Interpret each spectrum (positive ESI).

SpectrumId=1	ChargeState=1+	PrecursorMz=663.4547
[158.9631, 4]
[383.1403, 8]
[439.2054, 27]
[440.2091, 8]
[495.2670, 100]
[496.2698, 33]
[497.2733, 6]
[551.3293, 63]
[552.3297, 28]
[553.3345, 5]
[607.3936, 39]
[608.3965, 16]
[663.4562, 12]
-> Putatively Tris(2,4-di-tert-butylphenyl)phosphate (C42H63O4P, [M+H]+): CC(C)(C)c1ccc(OP(=O)(Oc2ccc(C(C)(C)C)cc2C(C)(C)C)Oc2ccc(C(C)(C)C)cc2C(C)(C)C)c(C(C)(C)C)c1. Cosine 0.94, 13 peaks. It comes off at 11.3 min.
Peak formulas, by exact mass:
  383.1403 = C22H24O4P+
  439.2054 = C26H32O4P+
  495.2670 = C30H40O4P+
  551.3293 = C34H48O4P+
  607.3936 = C38H56O4P+ loss of C4H8
  663.4562 = precursor

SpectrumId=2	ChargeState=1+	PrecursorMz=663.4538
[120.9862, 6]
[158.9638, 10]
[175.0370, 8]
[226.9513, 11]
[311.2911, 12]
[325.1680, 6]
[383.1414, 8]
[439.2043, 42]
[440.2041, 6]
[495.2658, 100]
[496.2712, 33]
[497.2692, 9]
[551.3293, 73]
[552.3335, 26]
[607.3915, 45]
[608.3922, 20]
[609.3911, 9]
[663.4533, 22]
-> [M+H]+ of Tris(2,4-di-tert-butylphenyl)phosphate (C42H63O4P); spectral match. CC(C)(C)c1ccc(OP(=O)(Oc2ccc(C(C)(C)C)cc2C(C)(C)C)Oc2ccc(C(C)(C)C)cc2C(C)(C)C)c(C(C)(C)C)c1. Class: Organic acids and derivatives > Organic phosphoric acids and derivatives. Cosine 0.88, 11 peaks. It comes off at 11.4 min.
Peak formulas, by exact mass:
  383.1414 = C22H24O4P+
  439.2043 = C26H32O4P+
  495.2658 = C30H40O4P+
  551.3293 = C34H48O4P+
  607.3915 = C38H56O4P+ loss of C4H8
  663.4533 = precursor

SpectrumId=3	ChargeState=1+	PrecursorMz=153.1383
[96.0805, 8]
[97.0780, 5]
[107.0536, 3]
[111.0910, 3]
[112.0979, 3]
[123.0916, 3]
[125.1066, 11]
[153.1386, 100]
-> Composition C9H17N2+; not identified further. It comes off at 12.1 min.
Peak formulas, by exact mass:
  96.0805 = C6H10N+ loss of C3H7N
  111.0910 = C6H11N2+ loss of C3H6
  123.0916 = C7H11N2+ loss of C2H6
  125.1066 = C7H13N2+ loss of C2H4
  153.1386 = precursor

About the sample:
Mass spectrometer: maXis
Sample: method: C18 positive ESI maXis; run type: blank
Title: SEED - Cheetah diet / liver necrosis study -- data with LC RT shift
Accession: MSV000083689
